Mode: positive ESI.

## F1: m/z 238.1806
55.055 2 C4H7+
56.050 1 C3H6N+
56.965 1
67.055 2 C5H7+
69.070 14 C5H9+
70.065 3 C4H8N+
80.050 4 C5H6N+
81.070 2 C6H9+
82.065 9 C5H8N+
93.070 3 C7H9+
94.065 5 C6H8N+
95.086 2 C7H11+
105.070 1 C8H9+
107.086 2 C8H11+
108.081 1 C7H10N+
109.101 1 C8H13+
119.086 2 C9H11+
121.102 1 C9H13+
122.096 2 C8H12N+
133.102 2 C10H13+
140.071 8 C7H10NO2+ loss of C7H14
149.133 6 C11H17+ loss of C3H7NO2
175.148 3 C13H19+ loss of CH5NO2
192.055 1
192.175 22 C13H22N+ loss of CH2O2
197.129 1
210.064 1
238.180 100 C14H24NO2+ precursor
ID: The ion is C14H24NO2+. Estimated probability 0.92. It comes off at 235 s.

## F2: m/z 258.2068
55.055 3
56.050 3
67.055 6 C5H7+
69.070 7 C5H9+
70.065 6 C4H8N+
81.070 7 C6H9+
84.081 4
86.097 2
90.055 3
91.867 2
93.070 5 C7H9+
95.086 7 C7H11+
98.060 53 C5H8NO+
104.107 4
107.086 3
109.101 4
116.071 100 C5H10NO2+
121.101 5 C9H13+
163.148 3
180.175 4
181.158 5 C12H21O+ loss of C2H7NO2
187.150 2
194.190 8 C13H24N+ loss of CH2O2 + H2O
205.160 2
222.186 7 C14H24NO+ loss of 2 H2O
223.168 3
240.196 42 C14H26NO2+ loss of H2O
258.207 44 C14H28NO3+ precursor
ID: Ion C14H28NO3+, likely [M+H]+ of C14H27NO3; structure open. Estimated probability 0.74. It comes off at 231 s.

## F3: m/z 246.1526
67.055 8 C5H7+
69.070 9 C5H9+
70.066 33 C4H8N+
71.050 4 C4H7O+
71.069 6
81.070 10 C6H9+
84.081 9 C5H10N+
86.097 9 C5H12N+
91.054 10 C7H7+
93.070 5 C7H9+
105.070 5 C8H9+
107.086 23 C8H11+
109.101 100 C8H13+
120.081 11 C8H10N+
121.084 10
123.117 8 C9H15+
126.128 6 C8H16N+
133.101 51 C10H13+
147.113 7
151.112 30 C10H15O+ loss of C2H9NOS
169.122 8 C10H17O2+ loss of C2H7NS
186.131 18 C10H20NS+ loss of C2H4O2
186.149 12 C10H20NO2+ loss of C2H4S
186.185 38 C11H24NO+ loss of COS
218.028 8
228.103 5
229.125 16 C12H21O2S+ loss of NH3
246.153 12 C12H24NO2S+ precursor
ID: Ion C12H24NO2S+, likely [M+H]+ of C12H23NO2S; structure open. Estimated probability 0.82. It comes off at 233 s.

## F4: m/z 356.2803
70.065 5 C4H8N+
72.081 73 C4H10N+
81.070 7 C6H9+
84.081 2
86.097 2
95.085 2
98.097 5 C6H12N+
123.117 20 C9H15+
154.159 3 C10H20N+
356.280 100 C20H38NO4+ precursor
ID: The ion is C20H38NO4+. Likely class: Fatty Acyls. Estimated probability 1.00. It comes off at 232 s.

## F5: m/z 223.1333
55.055 5 C4H7+
57.070 7 C4H9+
67.055 16 C5H7+
69.070 4 C5H9+
79.054 5 C6H7+
81.070 15 C6H9+
83.013 5 C4H3O2+
84.081 3
93.070 10 C7H9+
95.049 15 C6H7O+
95.086 12 C7H11+
107.086 8 C8H11+
109.101 13 C8H13+
111.044 4 C6H7O2+
121.065 4 C8H9O+
121.101 6 C9H13+
123.117 3 C9H15+
125.023 15 C6H5O3+ loss of C7H14
127.039 5 C6H7O3+ loss of C7H12
131.086 4 C10H11+ loss of C3H8O3
133.101 5 C10H13+ loss of C3H6O3
139.039 8 C7H7O3+ loss of C6H12
149.096 3 C10H13O+ loss of C3H6O2
151.112 10 C10H15O+ loss of C3H4O2
163.112 6 C11H15O+ loss of C2H4O2
163.148 8
187.148 4
223.133 100 C13H19O3+ precursor
ID: Formula only (level 4): ion C13H19O3+; adduct uncertain. It comes off at 233 s.

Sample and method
Species named by the depositors: Bacteria
Mass spectrometer: Q Exactive
Preparation in this study: Methanol extraction of cultures; C18 reversed-phase UHPLC, Thermo Q Exactive, positive polarity data-dependent LC-MS/MS.
Strain: JB182
Treatment: iron added
Dataset: Cheese culture extracts 20190516
Accession: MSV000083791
